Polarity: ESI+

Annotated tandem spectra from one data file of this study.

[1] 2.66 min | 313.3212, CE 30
strong (>30%): 268.2635 [C17H34NO+ loss of C2H7N] 313.3213 [C19H41N2O+ precursor]
medium (5-30%): 57.0698 [C4H9+] 229.1242 229.1297 229.1368
weak (<5%): 71.0855 [C5H11+] 85.1011 [C6H13+] 86.0963 [C5H12N+] 229.1166 229.1213
Call: C19H41N2O+; most likely C19H40N2O as [M+H]+. No structure assigned. Class: Fatty Acyls.
Possible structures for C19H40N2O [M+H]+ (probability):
- N-[3-(dimethylamino)propyl]tetradecanamide, CCCCCCCCCCCCCC(=O)NCCCN(C)C 0.48
- other 0.52

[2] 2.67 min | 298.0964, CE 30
strong (>30%): 136.0618 [C5H6N5+ protonated adenine] 298.0967 [C11H16N5O3S+ precursor]
medium (5-30%): 61.0106 [C2H5S+]
Call: C11H15N5O3S, seen as [M+H]+. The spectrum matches 5'-methylthioadenosine, CSCC1OC(n2cnc3c(N)ncnc32)C(O)C1O (MSI level 2). Class: Nucleosides, nucleotides, and analogues / 5-deoxyribonucleosides.

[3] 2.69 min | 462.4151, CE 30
strong (>30%): 462.4149 [C26H56NO5+ precursor]
medium (5-30%): 70.0651 [C4H8N+] 356.3521 [C22H46NO2+] 400.3782 [C24H50NO3+ loss of C2H6O2]
weak (<5%): 57.0698 [C4H9+] 72.0807 [C4H10N+] 86.0963 [C5H12N+] 88.0755 [C4H10NO+] 132.1019 [C6H14NO2+] 146.1176 [C7H16NO2+] 229.1222 229.1255 229.1298 229.1329 229.1357 229.1389 268.2995 [C18H38N+] 312.3260 [C20H42NO+]
Call: The ion is C26H56NO5+. Another ion of the same compound would help confirm this.

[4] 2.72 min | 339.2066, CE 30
strong (>30%): 339.2068 [C21H27N2O2+ precursor]
medium (5-30%): 229.1334
weak (<5%): 57.0698 [C4H9+] 69.0699 [C5H9+] 83.0855 [C6H11+] 95.0855 [C7H11+] 297.1965 [C19H25N2O+ loss of C2H2O]
Call: C21H27N2O2+; most likely C21H26N2O2 as [M+H]+. No structure assigned.

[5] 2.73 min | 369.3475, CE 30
strong (>30%): 100.0756 [C5H10NO+] 310.2740 [C19H36NO2+ loss of C3H9N] 369.3474 [C22H45N2O2+ precursor]
medium (5-30%): 60.0807 [C3H10N+] 83.0490 [C5H7O+] 229.1184 229.1385 324.3260 [C21H42NO+ loss of CH3NO]
weak (<5%): 57.0698 [C4H9+]
Call: The ion is C22H45N2O2+.

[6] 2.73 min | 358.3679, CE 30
strong (>30%): 358.3677 [C22H48NO2+ precursor]
medium (5-30%): 88.0756
weak (<5%): 57.0698 [C4H9+] 70.0651 71.0855 [C5H11+] 85.1011 [C6H13+] 102.0912 106.0862 229.1223 229.1263 229.1298 229.1379 340.3573 [C22H46NO+ loss of H2O]
Call: The ion is C22H48NO2+.

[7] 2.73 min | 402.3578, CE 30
strong (>30%): 283.2630 [C18H35O2+] 402.3574 [C23H48NO4+ precursor]
medium (5-30%): 57.0698 [C4H9+] 88.0756 [C4H10NO+] 229.1260 229.1299 229.1335 340.3571 [C22H46NO+ loss of CH2O3]
weak (<5%): 71.0855 [C5H11+] 229.1231
Call: The ion is C23H48NO4+.
Possible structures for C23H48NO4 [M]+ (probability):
- 2-hexadecanoyloxyethyl-bis(2-hydroxyethyl)-methylazanium, CCCCCCCCCCCCCCCC(=O)OCC[N+](C)(CCO)CCO 0.37
- other 0.63

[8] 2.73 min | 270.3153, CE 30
strong (>30%): 270.3154 [C18H40N+ precursor]
medium (5-30%): 57.0698 [C4H9+] 71.0855 [C5H11+] 85.1010 [C6H13+]
weak (<5%): 229.1238 229.1298
Call: The ion is C18H40N+. Class: Organonitrogen compounds.

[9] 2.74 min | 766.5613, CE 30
strong (>30%): 229.1299 577.5184 [C37H69O4+]
medium (5-30%): 81.0699 [C6H9+] 89.0597 95.0855 [C7H11+] 229.1542 749.5060
Call: [M+NH4]+ of PG 34:1, C40H77O10P (rule-based lipid annotation).

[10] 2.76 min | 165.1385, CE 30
strong (>30%): 165.1386 [C10H17N2+ precursor]
medium (5-30%): 57.0698 [C4H9+] 109.0760 [C6H9N2+ loss of C4H8] 137.1074 [C8H13N2+ loss of C2H4]
weak (<5%): 93.0698 [C7H9+ loss of C3H8N2] 95.0490 121.0648
Call: C10H17N2+; most likely C10H16N2 as [M+H]+. No structure assigned.

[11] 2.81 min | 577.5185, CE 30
strong (>30%): 577.5184 [C37H69O4+ precursor]
medium (5-30%): 67.0542 [C5H7+] 69.0699 [C5H9+] 71.0855 [C5H11+] 81.0698 [C6H9+] 83.0854 [C6H11+] 95.0854 [C7H11+] 109.1011 [C8H13+] 229.1298 229.1332 229.1370
weak (<5%): 85.1011 [C6H13+] 97.1010 [C7H13+] 121.1011 [C9H13+] 229.1201 229.1230 229.1266 229.1393
Call: The ion is C37H69O4+. Class: Glycerolipids.

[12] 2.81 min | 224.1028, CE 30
strong (>30%): 164.0818 [C8H10N3O+ loss of C2H4O2] 192.0767 [C9H10N3O2+ loss of CH4O] 224.1030 [C10H14N3O3+ precursor]
medium (5-30%): 81.0446 [C4H5N2+] 106.0399 [C5H4N3+] 107.0477 [C5H5N3+•] 136.0870 [C7H10N3+ loss of C3H4O3] 206.0923 [C10H12N3O2+ loss of H2O]
weak (<5%): 95.0603 [C5H7N2+] 119.0604 [C7H7N2+] 137.0710 [C7H9N2O+ loss of C3H5NO2]
Call: C10H14N3O3+; most likely C10H13N3O3 as [M+H]+. No structure assigned.

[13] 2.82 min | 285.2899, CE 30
strong (>30%): 240.2322 [C15H30NO+ loss of C2H7N] 285.2900 [C17H37N2O+ precursor]
medium (5-30%): 57.0698 [C4H9+] 214.0975 229.1229 229.1261 229.1301 229.1339 229.1369 229.1393
weak (<5%): 71.0855 [C5H11+] 86.0964 [C5H12N+] 95.0854 [C7H11+] 183.1743 [C12H23O+] 229.1197
Call: C17H37N2O+; most likely C17H36N2O as [M+H]+. No structure assigned.
Possible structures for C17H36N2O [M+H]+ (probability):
- N-[3-(Dimethylamino)propyl]dodecanamide, CCCCCCCCCCCC(=O)NCCCN(C)C 0.16
- other 0.84

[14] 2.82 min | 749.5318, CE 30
strong (>30%): 229.1233 229.1300 229.1342 577.5186 [C37H69O4+]
medium (5-30%): 95.0854 [C7H11+] 229.1183 229.1390 229.1511 749.5381 [C40H78O10P+ precursor]
Call: C40H78O10P+; most likely C40H77O10P as [M+H]+. No structure assigned. Class: Glycerophospholipids.

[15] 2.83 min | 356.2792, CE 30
strong (>30%): 58.0651 [C3H8N+] 356.2794 [C20H38NO4+ precursor]
medium (5-30%): 81.0698 [C6H9+] 123.1168 [C9H15+]
weak (<5%): 84.0807 [C5H10N+] 88.0756 [C4H10NO+] 140.1434 [C9H18N+]
Call: C20H38NO4+; most likely C20H37NO4 as [M+H]+. No structure assigned. Class: Fatty Acyls.
Possible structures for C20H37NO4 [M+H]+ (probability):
- COC(=O)CCCCCCCCC(=O)OC1CC(C)(C)NC(C)(C)C1 (in silico) 0.11
- CCC(C)(CC(C)(C)C(=O)OC)C(=O)OC1CC(C)(C)NC(C)(C)C1 0.03
- other 0.86

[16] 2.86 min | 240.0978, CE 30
strong (>30%): 110.0712 [C5H8N3+] 180.0767 [C8H10N3O2+ loss of C2H4O2] 240.0978 [C10H14N3O4+ precursor]
medium (5-30%): 170.0924 [C7H12N3O2+ loss of C3H2O2] 229.1256 229.1299 229.1351
weak (<5%): 208.0716 [C9H10N3O3+ loss of CH4O] 229.1220 229.1386
Call: C10H14N3O4+; most likely C10H13N3O4 as [M+H]+. No structure assigned.

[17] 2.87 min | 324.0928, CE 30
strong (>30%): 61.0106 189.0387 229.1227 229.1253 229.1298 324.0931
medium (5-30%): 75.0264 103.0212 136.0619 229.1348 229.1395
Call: No annotation.

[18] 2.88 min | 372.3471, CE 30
strong (>30%): 88.0755 [C4H10NO+] 372.3472 [C22H46NO3+ precursor]
medium (5-30%): 70.0651 [C4H8N+] 106.0862 [C4H12NO2+] 229.1249 229.1299 229.1347 311.2944 [C20H39O2+ loss of C2H7NO] 324.3259 [C21H42NO+ loss of CH4O2]
weak (<5%): 57.0698 [C4H9+] 229.1323
Call: The ion is C22H46NO3+. Class: Fatty Acyls.

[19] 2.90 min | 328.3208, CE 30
strong (>30%): 328.3208 [C20H42NO2+ precursor]
medium (5-30%): 88.0756 [C4H10NO+]
weak (<5%): 55.0541 [C4H7+] 57.0698 [C4H9+] 58.0651 [C3H8N+] 69.0698 [C5H9+] 70.0651 [C4H8N+] 83.0854 [C6H11+] 102.0912 [C5H12NO+] 106.0862 [C4H12NO2+] 229.1219 229.1299 229.1380 229.1408 310.3106 [C20H40NO+ loss of H2O]
Call: The ion is C20H42NO2+.

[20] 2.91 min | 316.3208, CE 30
strong (>30%): 316.3208 [C19H42NO2+ precursor]
medium (5-30%): 88.0756 [C4H10NO+]
weak (<5%): 57.0698 [C4H9+] 70.0651 [C4H8N+] 71.0855 [C5H11+] 85.1011 [C6H13+] 102.0912 [C5H12NO+] 106.0862 [C4H12NO2+] 229.1216 229.1257 229.1300 229.1331 229.1355 272.2949 [C17H38NO+ loss of C2H4O] 298.3104 [C19H40NO+ loss of H2O]
Call: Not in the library, but it fragments like Lauryldiethanolamine (CCCCCCCCCCCCN(CCO)CCO) offset by +42.0470 = +C3H6. Likely C19H41NO2, observed as [M+H]+. Likely change: C3H6 more (longer chain). The formula is firmer than the structure.

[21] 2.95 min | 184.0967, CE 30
strong (>30%): 124.0757 [C7H10NO+ loss of C2H4O2] 184.0968 [C9H14NO3+ precursor]
medium (5-30%): 43.0178 [C2H3O+] 67.0542 [C5H7+] 86.0963 [C5H12N+ loss of C4H2O3] 95.0490 [C6H7O+ loss of C3H7NO2] 113.0596 [C6H9O2+ loss of C3H5NO] 124.9998 142.0863 [C7H12NO2+ loss of C2H2O] 166.0863 [C9H12NO2+ loss of H2O]
weak (<5%): 57.0699 [C4H9+] 85.0647 [C5H9O+ loss of C4H5NO2] 96.0806 [C6H10N+ loss of C3H4O3] 131.0703 [C6H11O3+ loss of C3H3N]
Call: The ion is C9H14NO3+.

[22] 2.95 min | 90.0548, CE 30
strong (>30%): 44.0495 [C2H6N+ loss of CH2O2] 90.0549 [C3H8NO2+ precursor]
medium (5-30%): 72.0444 [C3H6NO+ loss of H2O] 72.0808
Call: C3H8NO2+; most likely C3H7NO2 as [M+H]+. No structure assigned.
Possible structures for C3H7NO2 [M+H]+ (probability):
- beta-Alanine, NCCC(=O)O 0.18
- 1-amino-1-hydroxypropan-2-one, CC(=O)C(N)O 0.11
- 1-aminoprop-2-ene-1,1-diol, C=CC(N)(O)O 0.06
- other 0.65

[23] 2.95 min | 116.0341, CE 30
strong (>30%): 60.0444 [C2H6NO+ loss of C2O2] 88.0214
medium (5-30%): 57.0698 59.9902 70.0651 74.0964
weak (<5%): 43.0178 [C2H3O+ loss of C2H3NO2]
Call: The ion is C4H6NO3+.

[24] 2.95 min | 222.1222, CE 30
strong (>30%): 90.0548 [C3H8NO2+] 92.0590 222.1229 [C11H16N3O2+ precursor]
medium (5-30%): 72.0443 [C3H6NO+] 91.0582 116.0341 118.0383 124.0757 [C7H10NO+ loss of C4H6N2O] 186.1022 [C11H12N3+ loss of 2 H2O] 204.1124 [C11H14N3O+ loss of H2O]
weak (<5%): 57.0698 [C4H9+] 69.0698 [C5H9+] 70.0288 [C3H4NO+] 85.0647 [C5H9O+] 98.0235 [C4H4NO2+] 117.0374 184.0965 202.1071
Call: The ion is C11H16N3O2+.

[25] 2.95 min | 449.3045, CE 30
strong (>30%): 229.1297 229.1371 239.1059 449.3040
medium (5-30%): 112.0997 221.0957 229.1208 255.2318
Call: Unassigned.

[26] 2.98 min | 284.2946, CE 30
strong (>30%): 60.0807 [C3H10N+] 229.1301 284.2964 [C18H38NO+ precursor]
medium (5-30%): 55.0542 [C4H7+] 57.0698 [C4H9+] 69.0698 [C5H9+] 71.0855 [C5H11+] 136.0618
Call: The ion is C18H38NO+.
Possible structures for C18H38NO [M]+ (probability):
- trimethyl(14-oxopentadecyl)azanium, CC(=O)CCCCCCCCCCCCC[N+](C)(C)C 0.22
- CCCCCCCCCCCCCCC(=O)[N+](C)(C)C (in silico) 0.05
- other 0.73

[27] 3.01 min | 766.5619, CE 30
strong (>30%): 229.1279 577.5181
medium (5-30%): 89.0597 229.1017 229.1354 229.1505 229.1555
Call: Unknown.

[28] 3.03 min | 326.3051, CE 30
strong (>30%): 308.2946 [C20H38NO+ loss of H2O] 326.3051 [C20H40NO2+ precursor]
medium (5-30%): 70.0651 [C4H8N+]
weak (<5%): 81.0698 [C6H9+] 95.0854 [C7H11+] 229.1235 229.1396
Call: The ion is C20H40NO2+.

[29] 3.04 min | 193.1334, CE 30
strong (>30%): 193.1332 [C11H17N2O+ precursor]
medium (5-30%): 119.0491 [C8H7O+ loss of C3H10N2] 120.0524 122.0838 [C7H10N2+•] 123.0915 [C7H11N2+ loss of C4H6O] 150.1153 [C9H14N2+•] 175.1481
weak (<5%): 151.1232 [C9H15N2+ loss of C2H2O]
Call: C11H17N2O+; most likely C11H16N2O as [M+H]+. No structure assigned.
Possible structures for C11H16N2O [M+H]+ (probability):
- N1-[3-(ethylamino)-4-methylphenyl]acetamide, CCNc1cc(NC(C)=O)ccc1C 0.08
- CCCc1nccc(C)c1NC(C)=O (in silico) 0.05
- other 0.87
